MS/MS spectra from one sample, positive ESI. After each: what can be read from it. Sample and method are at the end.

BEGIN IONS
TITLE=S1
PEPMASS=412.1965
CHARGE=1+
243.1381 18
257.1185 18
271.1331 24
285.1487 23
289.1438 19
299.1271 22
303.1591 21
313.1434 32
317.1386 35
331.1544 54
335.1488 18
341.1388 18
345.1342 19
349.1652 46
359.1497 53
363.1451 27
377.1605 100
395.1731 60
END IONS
Fragments: 377.1605 C20H25O7+, 359.1497 C20H23O6+, 349.1652 C19H25O6+, 331.1544 C19H23O5+. Likely formula C20H26O8 ([M+NH4]+, ion C20H30NO8+). Estimated probability 0.94. RT 6.0 min.

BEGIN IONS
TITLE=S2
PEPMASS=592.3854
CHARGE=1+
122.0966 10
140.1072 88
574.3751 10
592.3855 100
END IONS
Fragment formulas: 574.3751 C33H52NO7+, 140.1072 C8H14NO+, 122.0966 C8H12N+. Ion formula C33H54NO8+; adduct and structure open. Estimated probability 0.91. RT 6.0 min.

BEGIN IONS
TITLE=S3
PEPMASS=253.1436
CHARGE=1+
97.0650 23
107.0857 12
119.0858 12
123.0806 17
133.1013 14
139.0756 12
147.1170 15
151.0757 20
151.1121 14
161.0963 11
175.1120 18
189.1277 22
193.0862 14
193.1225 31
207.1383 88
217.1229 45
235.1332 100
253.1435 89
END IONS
Main product ions: 235.1332 C14H19O3+, 207.1383 C13H19O2+. Likely formula C14H20O4 ([M+H]+, ion C14H21O4+). Estimated probability 0.97. RT 6.1 min.

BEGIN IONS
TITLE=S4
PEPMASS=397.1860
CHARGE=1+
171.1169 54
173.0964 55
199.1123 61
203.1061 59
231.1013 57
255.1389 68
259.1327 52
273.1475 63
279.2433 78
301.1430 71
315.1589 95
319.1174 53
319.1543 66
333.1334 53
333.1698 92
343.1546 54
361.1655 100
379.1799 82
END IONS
Fragments: 361.1655 C20H25O6+, 315.1589 C19H23O4+. Likely formula C20H28O8 ([M+H]+, ion C20H29O8+). Estimated probability 0.91. RT 6.1 min.

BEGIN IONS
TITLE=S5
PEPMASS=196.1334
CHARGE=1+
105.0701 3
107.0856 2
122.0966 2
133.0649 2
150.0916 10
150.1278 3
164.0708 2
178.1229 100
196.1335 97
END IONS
Peaks explained: 178.1229 C11H16NO+, 150.0916 C9H12NO+. Ion formula C11H18NO2+; adduct and structure open. Estimated probability 1.00. RT 6.1 min.

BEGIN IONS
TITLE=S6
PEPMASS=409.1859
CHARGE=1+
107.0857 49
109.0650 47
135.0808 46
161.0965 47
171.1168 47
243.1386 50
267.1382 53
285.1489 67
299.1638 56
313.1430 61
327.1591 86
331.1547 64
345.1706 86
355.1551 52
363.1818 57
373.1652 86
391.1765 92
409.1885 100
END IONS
Assigned ions: 391.1765 C21H27O7+, 373.1652 C21H25O6+, 345.1706 C20H25O5+, 327.1591 C20H23O4+. Likely formula C21H28O8 ([M+H]+, ion C21H29O8+). Estimated probability 0.90. RT 6.3 min.

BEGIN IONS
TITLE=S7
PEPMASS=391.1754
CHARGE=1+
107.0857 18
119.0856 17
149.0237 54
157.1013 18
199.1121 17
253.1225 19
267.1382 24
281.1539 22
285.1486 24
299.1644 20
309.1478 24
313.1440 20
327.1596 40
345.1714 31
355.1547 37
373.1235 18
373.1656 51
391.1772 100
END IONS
Peaks explained: 373.1656 C21H25O6+, 355.1547 C21H23O5+, 345.1714 C20H25O5+, 327.1596 C20H23O4+, 285.1486 C18H21O3+, 149.0237 C8H5O3+. Ion formula C21H27O7+; adduct and structure open. Estimated probability 1.00. RT 6.0 min.

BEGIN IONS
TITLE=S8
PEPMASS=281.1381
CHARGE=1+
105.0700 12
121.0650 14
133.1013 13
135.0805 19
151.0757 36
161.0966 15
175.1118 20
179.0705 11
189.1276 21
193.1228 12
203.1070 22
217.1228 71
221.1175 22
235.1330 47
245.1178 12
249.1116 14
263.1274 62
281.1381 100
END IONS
Assigned ions: 263.1274 C15H19O4+, 217.1228 C14H17O2+. Ion formula C15H21O5+; adduct and structure open. Estimated probability 1.00. RT 6.4 min.

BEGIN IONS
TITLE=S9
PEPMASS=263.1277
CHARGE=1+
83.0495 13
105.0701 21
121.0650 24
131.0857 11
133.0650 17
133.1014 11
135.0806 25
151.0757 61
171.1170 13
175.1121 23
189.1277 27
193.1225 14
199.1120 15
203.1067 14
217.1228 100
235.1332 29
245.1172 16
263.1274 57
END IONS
Peaks explained: 235.1332 C14H19O3+, 217.1228 C14H17O2+, 189.1277 C13H17O+, 151.0757 C9H11O2+, 135.0806 C9H11O+, 121.0650 C8H9O+. Ion formula C15H19O4+; adduct and structure open. Estimated probability 1.00. RT 6.4 min.

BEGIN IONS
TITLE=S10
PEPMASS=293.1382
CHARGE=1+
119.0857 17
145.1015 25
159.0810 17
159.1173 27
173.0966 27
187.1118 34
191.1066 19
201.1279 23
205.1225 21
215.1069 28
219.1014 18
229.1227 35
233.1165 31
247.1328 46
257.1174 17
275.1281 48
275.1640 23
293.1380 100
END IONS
Fragments: 275.1281 C16H19O4+, 247.1328 C15H19O3+. Formula only (level 4): ion C16H21O5+; adduct uncertain. RT 6.0 min.

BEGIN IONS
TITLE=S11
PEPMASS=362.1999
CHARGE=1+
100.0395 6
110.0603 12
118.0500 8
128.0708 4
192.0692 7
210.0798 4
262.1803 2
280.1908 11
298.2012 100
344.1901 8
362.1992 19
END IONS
Tentative composition C17H32NO5S+. This ion alone may not settle the call. Estimated probability 0.80. RT 6.2 min.

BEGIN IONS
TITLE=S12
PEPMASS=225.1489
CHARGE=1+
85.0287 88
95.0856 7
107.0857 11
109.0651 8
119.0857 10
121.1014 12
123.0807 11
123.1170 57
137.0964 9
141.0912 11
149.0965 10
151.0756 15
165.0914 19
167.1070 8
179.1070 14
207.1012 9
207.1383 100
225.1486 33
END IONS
Fragments: 207.1383 C13H19O2+, 179.1070 C11H15O2+, 165.0914 C10H13O2+, 151.0756 C9H11O2+, 123.1170 C9H15+, 85.0287 C4H5O2+. Ion formula C13H21O3+; adduct and structure open. Estimated probability 1.00. RT 6.0 min.

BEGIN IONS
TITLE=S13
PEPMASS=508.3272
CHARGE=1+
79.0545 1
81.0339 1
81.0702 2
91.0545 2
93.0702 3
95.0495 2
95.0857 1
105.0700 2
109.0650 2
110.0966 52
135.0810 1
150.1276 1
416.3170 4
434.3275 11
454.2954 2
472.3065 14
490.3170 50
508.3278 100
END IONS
Peaks explained: 490.3170 C28H44NO6+, 110.0966 C7H12N+. Ion formula C28H46NO7+; adduct and structure open. Estimated probability 1.00. RT 6.3 min.

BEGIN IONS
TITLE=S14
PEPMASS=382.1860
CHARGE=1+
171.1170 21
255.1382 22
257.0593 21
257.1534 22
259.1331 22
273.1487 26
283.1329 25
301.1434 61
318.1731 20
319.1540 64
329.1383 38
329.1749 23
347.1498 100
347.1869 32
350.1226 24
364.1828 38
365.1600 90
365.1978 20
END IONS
Assigned ions: 365.1600 C19H25O7+, 347.1498 C19H23O6+, 319.1540 C18H23O5+, 301.1434 C18H21O4+. Likely formula C19H24O7 ([M+NH4]+, ion C19H28NO7+). Estimated probability 0.96. RT 6.1 min.

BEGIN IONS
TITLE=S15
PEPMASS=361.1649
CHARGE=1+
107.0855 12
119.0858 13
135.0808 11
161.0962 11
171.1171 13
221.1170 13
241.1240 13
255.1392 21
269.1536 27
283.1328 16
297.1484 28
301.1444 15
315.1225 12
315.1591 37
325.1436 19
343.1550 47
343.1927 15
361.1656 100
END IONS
Peaks explained: 343.1550 C20H23O5+, 315.1591 C19H23O4+. Ion formula C20H25O6+; adduct and structure open. Estimated probability 1.00. RT 6.2 min.

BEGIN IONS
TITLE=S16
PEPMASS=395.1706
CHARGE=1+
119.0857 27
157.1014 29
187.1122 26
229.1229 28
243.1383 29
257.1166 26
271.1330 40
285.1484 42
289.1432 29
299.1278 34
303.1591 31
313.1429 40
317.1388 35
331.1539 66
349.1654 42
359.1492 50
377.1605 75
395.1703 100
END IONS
Fragment formulas: 377.1605 C20H25O7+, 359.1492 C20H23O6+, 331.1539 C19H23O5+, 285.1484 C18H21O3+. Likely formula C20H26O8 ([M+H]+, ion C20H27O8+). Estimated probability 0.97. RT 6.2 min.

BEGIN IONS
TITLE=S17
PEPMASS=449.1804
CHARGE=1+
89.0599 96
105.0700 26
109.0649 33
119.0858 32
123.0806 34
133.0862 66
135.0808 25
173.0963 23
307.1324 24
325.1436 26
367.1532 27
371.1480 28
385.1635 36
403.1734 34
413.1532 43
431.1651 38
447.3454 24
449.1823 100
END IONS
Fragments: 385.1635 C22H25O6+, 133.0862 C6H13O3+, 89.0599 C4H9O2+. Likely formula C23H28O9 ([M+H]+, ion C23H29O9+). Estimated probability 0.92. RT 6.0 min.

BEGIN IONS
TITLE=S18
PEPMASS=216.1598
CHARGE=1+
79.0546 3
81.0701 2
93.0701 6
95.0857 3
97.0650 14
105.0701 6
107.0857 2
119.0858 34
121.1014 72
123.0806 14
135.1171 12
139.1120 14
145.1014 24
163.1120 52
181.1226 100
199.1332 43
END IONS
Peaks explained: 181.1226 C11H17O2+, 121.1014 C9H13+. Likely formula C11H18O3 ([M+NH4]+, ion C11H22NO3+). Estimated probability 0.99. RT 6.1 min.
Ranked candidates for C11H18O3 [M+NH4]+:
- 0.30 5-(6-oxoheptyl)oxolan-2-one, CC(=O)CCCCCC1CCC(=O)O1
- 0.12 undecane-2,5,10-trione, CC(=O)CCCCC(=O)CCC(C)=O
- 0.04 CC(=O)CCCCC1OC(=O)CC1C (in silico)
- 0.54 other

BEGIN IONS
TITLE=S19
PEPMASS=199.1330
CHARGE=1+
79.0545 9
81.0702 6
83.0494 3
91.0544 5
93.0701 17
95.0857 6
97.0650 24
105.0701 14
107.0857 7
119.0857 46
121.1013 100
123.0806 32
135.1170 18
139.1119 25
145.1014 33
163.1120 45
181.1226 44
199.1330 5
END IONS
Assigned ions: 181.1226 C11H17O2+, 163.1120 C11H15O+, 145.1014 C11H13+, 123.0806 C8H11O+, 121.1013 C9H13+, 119.0857 C9H11+. Ion formula C11H19O3+; adduct and structure open. Estimated probability 1.00. RT 6.1 min.

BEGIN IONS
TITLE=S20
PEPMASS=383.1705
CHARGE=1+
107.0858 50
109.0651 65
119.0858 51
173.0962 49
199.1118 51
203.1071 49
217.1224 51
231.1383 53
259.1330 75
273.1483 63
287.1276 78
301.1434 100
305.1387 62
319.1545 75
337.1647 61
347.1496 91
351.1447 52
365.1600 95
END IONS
Fragments: 365.1600 C19H25O7+, 347.1496 C19H23O6+, 319.1545 C18H23O5+, 301.1434 C18H21O4+, 287.1276 C17H19O4+, 259.1330 C16H19O3+. Likely formula C19H26O8 ([M+H]+, ion C19H27O8+). Estimated probability 0.96. RT 6.1 min.

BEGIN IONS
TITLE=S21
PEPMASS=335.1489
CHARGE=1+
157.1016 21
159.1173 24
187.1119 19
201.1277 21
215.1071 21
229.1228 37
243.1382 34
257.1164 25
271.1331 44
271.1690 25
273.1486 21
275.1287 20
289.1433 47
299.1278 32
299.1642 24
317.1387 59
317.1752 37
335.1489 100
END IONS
Ion formula C18H23O6+; adduct and structure open. Estimated probability 1.00. RT 6.1 min.

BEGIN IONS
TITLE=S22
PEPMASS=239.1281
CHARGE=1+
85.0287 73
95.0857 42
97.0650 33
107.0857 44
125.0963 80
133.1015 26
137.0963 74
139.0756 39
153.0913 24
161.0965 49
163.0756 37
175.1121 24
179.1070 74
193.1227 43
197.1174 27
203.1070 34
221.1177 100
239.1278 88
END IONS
Peaks explained: 221.1177 C13H17O3+, 179.1070 C11H15O2+, 125.0963 C8H13O+. Likely formula C13H18O4 ([M+H]+, ion C13H19O4+). Estimated probability 0.96. RT 6.2 min.

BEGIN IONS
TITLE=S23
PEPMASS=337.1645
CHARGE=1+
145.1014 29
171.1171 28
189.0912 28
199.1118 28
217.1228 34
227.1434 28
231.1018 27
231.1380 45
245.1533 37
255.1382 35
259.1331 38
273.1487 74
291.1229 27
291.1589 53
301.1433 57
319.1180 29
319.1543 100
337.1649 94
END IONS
Main product ions: 319.1543 C18H23O5+, 301.1433 C18H21O4+, 291.1589 C17H23O4+, 273.1487 C17H21O3+, 259.1331 C16H19O3+, 231.1380 C15H19O2+. Ion formula C18H25O6+; adduct and structure open. Estimated probability 1.00. Co-elutes with S20, which gives this ion as a fragment: possibly formed in the source. RT 6.1 min.

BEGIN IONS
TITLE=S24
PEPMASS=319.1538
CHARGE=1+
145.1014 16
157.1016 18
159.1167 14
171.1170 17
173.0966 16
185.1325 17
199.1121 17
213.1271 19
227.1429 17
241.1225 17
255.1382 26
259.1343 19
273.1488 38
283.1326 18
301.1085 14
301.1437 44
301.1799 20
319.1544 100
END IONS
Peaks explained: 301.1437 C18H21O4+, 273.1488 C17H21O3+, 255.1382 C17H19O2+. Ion formula C18H23O5+; adduct and structure open. Estimated probability 1.00. RT 6.1 min.

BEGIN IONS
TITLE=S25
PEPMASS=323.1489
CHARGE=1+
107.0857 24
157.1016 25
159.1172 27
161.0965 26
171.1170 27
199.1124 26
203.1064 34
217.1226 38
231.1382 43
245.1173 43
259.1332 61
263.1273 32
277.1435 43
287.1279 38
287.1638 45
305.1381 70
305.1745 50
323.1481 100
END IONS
Peaks explained: 305.1381 C17H21O5+, 277.1435 C16H21O4+, 259.1332 C16H19O3+, 245.1173 C15H17O3+. Likely formula C17H22O6 ([M+H]+, ion C17H23O6+). Estimated probability 0.90. RT 6.3 min.

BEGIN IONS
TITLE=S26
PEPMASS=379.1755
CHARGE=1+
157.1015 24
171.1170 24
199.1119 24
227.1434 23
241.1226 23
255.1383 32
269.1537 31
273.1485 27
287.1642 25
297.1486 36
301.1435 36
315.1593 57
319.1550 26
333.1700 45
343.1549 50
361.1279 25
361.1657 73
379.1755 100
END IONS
Fragments: 361.1657 C20H25O6+, 343.1549 C20H23O5+, 315.1593 C19H23O4+. Likely formula C20H26O7 ([M+H]+, ion C20H27O7+). Estimated probability 0.94. RT 6.3 min.

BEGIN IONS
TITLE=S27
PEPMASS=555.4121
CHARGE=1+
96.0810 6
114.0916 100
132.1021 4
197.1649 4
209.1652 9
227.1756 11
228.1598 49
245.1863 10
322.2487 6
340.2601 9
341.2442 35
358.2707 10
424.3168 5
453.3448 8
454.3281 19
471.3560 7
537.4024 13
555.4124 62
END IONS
Fragment formulas: 537.4024 C29H53N4O5+, 454.3281 C24H44N3O5+, 341.2442 C18H33N2O4+, 228.1598 C12H22NO3+, 227.1756 C12H23N2O2+, 114.0916 C6H12NO+. Likely formula C29H54N4O6 ([M+H]+, ion C29H55N4O6+). Estimated probability 0.92. RT 6.2 min.
Ranked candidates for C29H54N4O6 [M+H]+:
- 0.16 CCCCC(=O)NCCCCCC(=O)NCCCCCC(=O)NCCCCCC(=O)NCCCCCC(=O)O (in silico)
- 0.84 other

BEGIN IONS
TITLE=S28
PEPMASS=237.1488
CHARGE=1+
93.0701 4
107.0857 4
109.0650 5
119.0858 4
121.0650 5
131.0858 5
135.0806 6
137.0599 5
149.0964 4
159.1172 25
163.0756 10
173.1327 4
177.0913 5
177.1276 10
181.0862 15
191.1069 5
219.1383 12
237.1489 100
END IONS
Main product ions: 219.1383 C14H19O2+, 181.0862 C10H13O3+, 159.1172 C12H15+. Likely formula C14H20O3 ([M+H]+, ion C14H21O3+). Estimated probability 0.90. RT 6.2 min.

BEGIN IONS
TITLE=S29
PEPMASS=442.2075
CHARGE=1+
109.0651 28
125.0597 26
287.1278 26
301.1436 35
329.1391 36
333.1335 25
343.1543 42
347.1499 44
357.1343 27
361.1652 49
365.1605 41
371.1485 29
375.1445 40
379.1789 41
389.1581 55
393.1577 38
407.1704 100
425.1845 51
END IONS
Fragments: 407.1704 C21H27O8+, 375.1445 C20H23O7+, 365.1605 C19H25O7+, 361.1652 C20H25O6+, 347.1499 C19H23O6+, 343.1543 C20H23O5+. Ion formula C21H32NO9+; adduct and structure open. Estimated probability 1.00. RT 6.2 min.

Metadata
Source given for the study: environmental samples
Mass spectrometer: Q-Exactive
Preparation in this study: Dissolved organic matter extracts analysed by untargeted LC-MS/MS on a Q-Exactive instrument.
Study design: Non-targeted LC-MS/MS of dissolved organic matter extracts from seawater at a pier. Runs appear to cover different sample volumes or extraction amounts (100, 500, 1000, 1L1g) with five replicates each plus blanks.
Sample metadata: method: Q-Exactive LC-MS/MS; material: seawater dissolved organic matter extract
Title: DOM Scripps Pier - 02162016
Tags: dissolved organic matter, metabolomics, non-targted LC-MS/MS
